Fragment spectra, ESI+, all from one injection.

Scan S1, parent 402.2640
1) 93.0705 <8> C7H9+
2) 95.0497 <9> C6H7O+
3) 105.0704 <7> C8H9+
4) 111.0445 <11> C6H7O2+
5) 112.0763 <19> C6H10NO+
6) 119.0858 <7> C9H11+
7) 130.0863 <27> C6H12NO2+
8) 137.0599 <7> C8H9O2+
9) 143.0857 <9> C11H11+
10) 145.1014 <10> C11H13+
11) 147.1170 <8> C11H15+
12) 151.0754 <16> C9H11O2+
13) 163.0755 <61> C10H11O2+
14) 171.1170 <100> C13H15+
15) 173.1327 <57> C13H17+
16) 197.1326 <8> C15H17+
17) 211.1480 <20> C16H19+
18) 253.1595 <12> C18H21O+
19) 337.2166 <18> C23H29O2+
20) 366.2435 <12> C24H32NO2+
21) 384.2535 <97> C24H34NO3+
22) 402.2640 <75> C24H36NO4+ (precursor)
ID: The ion is C24H36NO4+. Elutes at 7.3 min.
Possible structures for C24H35NO4 [M+H]+ (probability): Aspochalasin D, CC1=CC2C=C(C)C(C)C3C(CC(C)C)N=C(O)C23C(=O)C=CC(O)C(O)CC1 (0.22); CCC=CC(=O)NC1CC(C)C(CC=C(C)C=CC2CC(C)=CC(=O)O2)OC1C (0.04); something else (0.74)

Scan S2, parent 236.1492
1) 75.0448 <10> C3H7O2+
2) 89.0240 <10> C3H5O3+
3) 103.0759 <70> C5H11O2+
4) 117.0550 <100> C5H9O3+
5) 145.0861 <2>
6) 159.0653 <14> C7H11O4+
7) 219.1231 <3>
ID: The ion is C10H22NO5+. Elutes at 7.3 min.

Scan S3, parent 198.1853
1) 81.0706 <8> C6H9+
2) 83.0862 <16> C6H11+
3) 86.0607 <7> C4H8NO+
4) 91.0548 <100> C7H7+
5) 97.0651 <6> C6H9O+
6) 97.1016 <15> C7H13+
7) 100.0762 <7> C5H10NO+
8) 107.0862 <10> C8H11+
9) 114.0917 <6> C6H12NO+
10) 123.0938 <6>
11) 144.9663 <6>
12) 163.1486 <19> C12H19+
13) 181.1595 <10> C12H21O+
14) 198.1849 <32> C12H24NO+ (precursor)
ID: The ion is C12H24NO+. Elutes at 7.4 min.

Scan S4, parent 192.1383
1) 85.0653 <3>
2) 93.0577 <3>
3) 108.0812 <81> C7H10N+
4) 119.0493 <5> C8H7O+
5) 122.0969 <2>
6) 128.0194 <11>
7) 133.0649 <3>
8) 146.0296 <2>
9) 151.0352 <2>
10) 192.1384 <100> C12H18NO+ (precursor)
ID: Likely formula C12H17NO ([M+H]+, ion C12H18NO+). Likely class: Benzene and substituted derivatives. Elutes at 7.5 min.
Possible structures for C12H17NO [M+H]+ (probability): N-(4-methylphenyl)pentanamide, CCCCC(=O)Nc1ccc(C)cc1 (0.22); 3-methyl-N-(4-methylphenyl)butanamide, Cc1ccc(NC(=O)CC(C)C)cc1 (0.15); something else (0.63)

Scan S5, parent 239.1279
1) 95.0497 <2>
2) 105.0339 <100> C7H5O+
3) 113.0602 <2>
4) 117.0916 <4> C6H13O2+
5) 121.1016 <4>
6) 123.0446 <2>
7) 123.0807 <8> C8H11O+
8) 145.1011 <3>
9) 163.0754 <92> C10H11O2+
10) 163.1118 <15> C11H15O+
ID: Likely formula C13H18O4 ([M+H]+, ion C13H19O4+). Likely class: Benzene and substituted derivatives. Elutes at 7.5 min.

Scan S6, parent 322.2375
1) 84.9040 <1>
2) 100.1127 <6> C6H14N+
3) 188.0556 <1>
4) 195.0914 <2>
5) 262.2158 <2>
6) 290.2119 <20> C18H28NO2+
7) 322.2374 <100> C19H32NO3+ (precursor)
ID: The ion is C19H32NO3+. Elutes at 7.8 min.

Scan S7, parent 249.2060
1) 83.0498 <6> C5H7O+
2) 84.9602 <10>
3) 97.1017 <8> C7H13+
4) 100.0761 <7>
5) 101.0965 <8> C6H13O+
6) 115.1121 <100> C7H15O+
7) 117.0914 <57> C6H13O2+
8) 135.1014 <4>
9) 143.9972 <7>
10) 173.1536 <61> C10H21O2+
ID: The ion is C13H29O4+. Likely class: Organooxygen compounds. Elutes at 8.0 min.

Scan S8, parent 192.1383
1) 91.0549 <2>
2) 100.0762 <6> C5H10NO+
3) 119.0495 <100> C8H7O+
4) 128.0196 <10>
5) 133.0644 <3>
6) 146.0299 <2>
7) 192.1384 <84> C12H18NO+ (precursor)
ID: The ion is C12H18NO+. Likely class: Benzene and substituted derivatives. Elutes at 8.1 min.

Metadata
Source given for the study: environmental samples
Mass spectrometer: Q Exactive
Study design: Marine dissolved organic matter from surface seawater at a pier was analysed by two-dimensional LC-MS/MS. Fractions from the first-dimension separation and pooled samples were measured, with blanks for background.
Preparation in this study: Solid-phase extraction (PPL) of seawater DOM; 2D-LC with first-dimension fractionation, then reversed-phase LC-MS/MS on Q Exactive, acidic and basic conditions.
Sample: method: acidic mobile phase; setting: surface seawater, pier; material: seawater dissolved organic matter
Study: 2D-DOM I
